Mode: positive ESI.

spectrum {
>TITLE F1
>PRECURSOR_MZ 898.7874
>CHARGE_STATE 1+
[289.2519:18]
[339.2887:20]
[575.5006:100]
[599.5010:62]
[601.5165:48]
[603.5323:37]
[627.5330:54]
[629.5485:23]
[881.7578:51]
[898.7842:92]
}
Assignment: [M+NH4]+ of TG 54:5, C57H100O6 (rule-based lipid annotation). RT = 10.3 min.
Peak assignments: m/z 289.2519 C20H33O+; m/z 339.2887 C21H39O3+; m/z 575.5006 C37H67O4+; m/z 599.5010 C39H67O4+; m/z 601.5165 C39H69O4+; m/z 603.5323 C39H71O4+; m/z 627.5330 C41H71O4+; m/z 629.5485 C41H73O4+; m/z 881.7578 C57H101O6+ loss of NH3; m/z 898.7842 precursor

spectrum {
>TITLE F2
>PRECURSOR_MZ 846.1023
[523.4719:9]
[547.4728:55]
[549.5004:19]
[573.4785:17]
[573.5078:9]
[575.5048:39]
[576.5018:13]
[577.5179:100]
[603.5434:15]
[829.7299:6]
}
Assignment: No annotation. RT = 10.3 min

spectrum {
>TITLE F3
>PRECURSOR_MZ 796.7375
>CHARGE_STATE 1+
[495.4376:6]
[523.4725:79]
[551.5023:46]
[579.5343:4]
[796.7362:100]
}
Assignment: [M+NH4]+ of TG 46:0, C49H94O6 (rule-based lipid annotation). Sum composition; the individual chains are not resolved. RT = 10.3 min.
Peak assignments: m/z 523.4725 C33H63O4+; m/z 551.5023 C35H67O4+; m/z 579.5343 C37H71O4+; m/z 796.7362 precursor

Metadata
Organism or sample type: Homo sapiens
Time: 24 hours
Dose: 200 uM
Material: cells
Medium: delipidated serum DMEM
Treatment: BSA-oleic acid
Genotype: TM6SF2 wild type overexpression
Strain: HuH-7_Lok
Method: positive mode QTOF
Title: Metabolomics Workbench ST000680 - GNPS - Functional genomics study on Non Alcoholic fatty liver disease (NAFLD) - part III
